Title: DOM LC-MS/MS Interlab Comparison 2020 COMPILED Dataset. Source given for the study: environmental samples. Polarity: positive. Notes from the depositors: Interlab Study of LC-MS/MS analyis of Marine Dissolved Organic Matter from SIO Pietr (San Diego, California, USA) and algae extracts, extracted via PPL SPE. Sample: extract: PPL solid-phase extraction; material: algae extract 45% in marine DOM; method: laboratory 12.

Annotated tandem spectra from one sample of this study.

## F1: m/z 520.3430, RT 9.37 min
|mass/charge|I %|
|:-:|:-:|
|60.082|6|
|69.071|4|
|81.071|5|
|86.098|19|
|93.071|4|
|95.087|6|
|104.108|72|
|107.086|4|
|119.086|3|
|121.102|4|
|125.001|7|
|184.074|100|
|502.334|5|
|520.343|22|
Lipid: LPC 18:2 (C26H50NO7P, [M+H]+). Double-bond position and branching are not determined.
Fragment ions: m/z 60.082 C3H10N+; m/z 81.071 C6H9+; m/z 86.098 C5H12N+; m/z 93.071 C7H9+; m/z 95.087 C7H11+; m/z 104.108 C5H14NO+; m/z 125.001 C2H6O4P+; m/z 184.074 C5H15NO4P+; m/z 502.334 C26H49NO6P+ loss of H2O; m/z 520.343 C26H51NO7P+ (precursor)

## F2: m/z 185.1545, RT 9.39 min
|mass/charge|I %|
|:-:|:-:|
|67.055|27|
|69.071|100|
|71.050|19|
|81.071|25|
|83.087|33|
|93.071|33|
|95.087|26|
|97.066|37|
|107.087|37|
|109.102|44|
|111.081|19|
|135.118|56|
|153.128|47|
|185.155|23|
Likely formula C11H20O2 ([M+H]+, ion C11H21O2+). Estimated probability 0.89.
Fragment ions: m/z 67.055 C5H7+ loss of C6H14O2; m/z 69.071 C5H9+ loss of C6H12O2; m/z 71.050 C4H7O+ loss of C7H14O; m/z 81.071 C6H9+ loss of C5H12O2; m/z 83.087 C6H11+ loss of C5H10O2; m/z 93.071 C7H9+ loss of C4H12O2; m/z 95.087 C7H11+ loss of C4H10O2; m/z 97.066 C6H9O+ loss of C5H12O; m/z 107.087 C8H11+ loss of C3H10O2; m/z 109.102 C8H13+ loss of C3H8O2; m/z 111.081 C7H11O+ loss of C4H10O; m/z 135.118 C10H15+ loss of CH6O2; m/z 153.128 C10H17O+ loss of CH4O; m/z 185.155 C11H21O2+ (precursor)

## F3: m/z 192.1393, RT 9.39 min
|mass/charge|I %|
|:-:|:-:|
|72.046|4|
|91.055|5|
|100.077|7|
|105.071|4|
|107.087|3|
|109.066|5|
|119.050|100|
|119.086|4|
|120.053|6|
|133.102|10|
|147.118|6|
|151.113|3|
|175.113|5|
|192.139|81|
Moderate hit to DEET, CCN(CC)C(=O)c1cccc(C)c1; C12H17NO as [M+H]+. The formula is firmer than the structure.
Fragment ions: m/z 72.046 C3H6NO+ loss of C9H12; m/z 91.055 C7H7+ loss of C5H11NO; m/z 100.077 C5H10NO+ loss of C7H8; m/z 109.066 C7H9O+ loss of C5H9N; m/z 119.050 C8H7O+ loss of C4H11N; m/z 192.139 C12H18NO+ (precursor)

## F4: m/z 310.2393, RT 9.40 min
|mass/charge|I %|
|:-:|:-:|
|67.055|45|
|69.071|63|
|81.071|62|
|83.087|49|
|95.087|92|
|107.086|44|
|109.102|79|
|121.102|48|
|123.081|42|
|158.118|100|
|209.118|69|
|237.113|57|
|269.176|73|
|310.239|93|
The ion is C18H32NO3+. Estimated probability 1.00.
Fragment ions: m/z 67.055 C5H7+; m/z 69.071 C5H9+; m/z 81.071 C6H9+; m/z 83.087 C6H11+; m/z 95.087 C7H11+; m/z 107.086 C8H11+; m/z 109.102 C8H13+; m/z 158.118 C8H16NO2+ loss of C10H16O; m/z 209.118 C12H17O3+ loss of C6H15N; m/z 310.239 C18H32NO3+ (precursor)

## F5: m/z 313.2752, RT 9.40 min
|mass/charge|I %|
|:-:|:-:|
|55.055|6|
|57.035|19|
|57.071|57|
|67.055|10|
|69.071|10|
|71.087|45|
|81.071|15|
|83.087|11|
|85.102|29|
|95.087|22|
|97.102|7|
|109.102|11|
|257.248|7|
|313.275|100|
The ion is C19H37O3+. Likely class: Glycerolipids. Estimated probability 1.00.
Fragment ions: m/z 55.055 C4H7+; m/z 57.035 C3H5O+; m/z 57.071 C4H9+; m/z 67.055 C5H7+; m/z 69.071 C5H9+; m/z 71.087 C5H11+; m/z 81.071 C6H9+; m/z 83.087 C6H11+; m/z 85.102 C6H13+; m/z 95.087 C7H11+; m/z 97.102 C7H13+; m/z 109.102 C8H13+; m/z 257.248 C16H33O2+ loss of C3H4O; m/z 313.275 C19H37O3+ (precursor)

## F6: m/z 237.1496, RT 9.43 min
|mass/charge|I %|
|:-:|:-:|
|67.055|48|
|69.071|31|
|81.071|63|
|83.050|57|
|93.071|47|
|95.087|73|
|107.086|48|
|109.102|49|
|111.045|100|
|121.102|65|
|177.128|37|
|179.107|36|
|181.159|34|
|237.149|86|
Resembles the [M+H-2H2O]+ spectrum of Dihydroartemisinin (CC1CCC2C(C)C(O)OC3OC4(C)CCC1C32OO4, m/z 249.1485); the precursor differs by -C. (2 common, 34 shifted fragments) Ion formula C14H21O3+. The formula is firmer than the structure.
Fragment ions: m/z 67.055 C5H7+ loss of C9H14O3; m/z 69.071 C5H9+ loss of C9H12O3; m/z 81.071 C6H9+ loss of C8H12O3; m/z 83.050 C5H7O+ loss of C9H14O2; m/z 93.071 C7H9+ loss of C7H12O3; m/z 95.087 C7H11+ loss of C7H10O3; m/z 107.086 C8H11+ loss of C6H10O3; m/z 109.102 C8H13+ loss of C6H8O3; m/z 177.128 C12H17O+ loss of C2H4O2; m/z 179.107 C11H15O2+ loss of C3H6O; m/z 237.149 C14H21O3+ (precursor)

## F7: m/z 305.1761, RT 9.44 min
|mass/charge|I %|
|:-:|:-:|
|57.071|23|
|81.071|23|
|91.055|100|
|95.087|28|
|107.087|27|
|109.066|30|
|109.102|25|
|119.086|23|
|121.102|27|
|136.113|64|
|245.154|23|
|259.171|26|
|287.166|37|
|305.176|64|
The ion is C18H25O4+. Estimated probability 1.00.
Fragment ions: m/z 57.071 C4H9+; m/z 81.071 C6H9+; m/z 91.055 C7H7+; m/z 95.087 C7H11+; m/z 107.087 C8H11+ loss of C10H14O4; m/z 109.066 C7H9O+ loss of C11H16O3; m/z 109.102 C8H13+ loss of C10H12O4; m/z 119.086 C9H11+ loss of C9H14O4; m/z 245.154 C16H21O2+ loss of C2H4O2; m/z 259.171 C17H23O2+ loss of CH2O2; m/z 287.166 C18H23O3+ loss of H2O; m/z 305.176 C18H25O4+ (precursor)

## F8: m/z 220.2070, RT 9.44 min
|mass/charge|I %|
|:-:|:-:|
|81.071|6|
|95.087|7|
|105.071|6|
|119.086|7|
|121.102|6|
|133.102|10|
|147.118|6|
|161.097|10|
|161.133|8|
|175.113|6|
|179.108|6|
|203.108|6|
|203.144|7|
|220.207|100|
The ion is C15H26N+. Estimated probability 0.98.
Fragment ions: m/z 81.071 C6H9+ loss of C9H17N; m/z 95.087 C7H11+ loss of C8H15N; m/z 105.071 C8H9+ loss of C7H17N; m/z 119.086 C9H11+ loss of C6H15N; m/z 147.118 C11H15+ loss of C4H11N; m/z 161.133 C12H17+ loss of C3H9N; m/z 220.207 C15H26N+ (precursor)

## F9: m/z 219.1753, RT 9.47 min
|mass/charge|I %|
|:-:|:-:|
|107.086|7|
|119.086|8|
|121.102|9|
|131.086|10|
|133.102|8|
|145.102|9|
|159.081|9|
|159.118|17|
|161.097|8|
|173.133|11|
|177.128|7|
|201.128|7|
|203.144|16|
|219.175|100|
The ion is C15H23O+. Estimated probability 1.00.
Fragment ions: m/z 107.086 C8H11+ loss of C7H12O; m/z 119.086 C9H11+ loss of C6H12O; m/z 131.086 C10H11+ loss of C5H12O; m/z 145.102 C11H13+ loss of C4H10O; m/z 159.118 C12H15+ loss of C3H8O; m/z 161.097 C11H13O+ loss of C4H10; m/z 173.133 C13H17+ loss of C2H6O; m/z 177.128 C12H17O+ loss of C3H6; m/z 203.144 C14H19O+ loss of CH4; m/z 219.175 C15H23O+ (precursor)

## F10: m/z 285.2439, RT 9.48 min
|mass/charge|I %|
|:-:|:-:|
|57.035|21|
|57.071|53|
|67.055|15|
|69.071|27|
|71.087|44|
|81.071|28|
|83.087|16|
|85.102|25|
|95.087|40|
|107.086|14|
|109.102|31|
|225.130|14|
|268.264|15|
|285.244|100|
The ion is C17H33O3+. Estimated probability 1.00.
Fragment ions: m/z 57.035 C3H5O+; m/z 57.071 C4H9+; m/z 67.055 C5H7+; m/z 69.071 C5H9+; m/z 71.087 C5H11+; m/z 81.071 C6H9+; m/z 83.087 C6H11+; m/z 85.102 C6H13+; m/z 95.087 C7H11+ loss of C10H22O3; m/z 107.086 C8H11+ loss of C9H22O3; m/z 109.102 C8H13+ loss of C9H20O3; m/z 285.244 C17H33O3+ (precursor)

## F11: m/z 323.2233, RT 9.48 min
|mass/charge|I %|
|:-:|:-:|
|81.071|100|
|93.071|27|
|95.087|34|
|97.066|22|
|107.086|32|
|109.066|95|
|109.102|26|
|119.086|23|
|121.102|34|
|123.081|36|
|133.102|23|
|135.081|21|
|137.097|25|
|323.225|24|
The ion is C19H31O4+. Estimated probability 1.00.
Fragment ions: m/z 81.071 C6H9+; m/z 93.071 C7H9+; m/z 95.087 C7H11+; m/z 97.066 C6H9O+; m/z 107.086 C8H11+; m/z 109.066 C7H9O+; m/z 109.102 C8H13+; m/z 119.086 C9H11+; m/z 137.097 C9H13O+ loss of C10H18O3; m/z 323.225 C19H31O4+ (precursor)

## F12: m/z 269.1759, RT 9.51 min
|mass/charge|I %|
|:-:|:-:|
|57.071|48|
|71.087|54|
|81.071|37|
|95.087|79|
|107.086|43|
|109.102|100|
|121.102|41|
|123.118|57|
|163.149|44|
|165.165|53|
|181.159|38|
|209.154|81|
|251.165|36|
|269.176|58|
The ion is C15H25O4+. Estimated probability 1.00.
Fragment ions: m/z 57.071 C4H9+; m/z 71.087 C5H11+ loss of C10H14O4; m/z 81.071 C6H9+ loss of C9H16O4; m/z 95.087 C7H11+ loss of C8H14O4; m/z 107.086 C8H11+ loss of C7H14O4; m/z 109.102 C8H13+ loss of C7H12O4; m/z 123.118 C9H15+ loss of C6H10O4; m/z 163.149 C12H19+ loss of C3H6O4; m/z 165.165 C12H21+ loss of C3H4O4; m/z 181.159 C12H21O+ loss of C3H4O3; m/z 209.154 C13H21O2+ loss of C2H4O2; m/z 251.165 C15H23O3+ loss of H2O; m/z 269.176 C15H25O4+ (precursor)
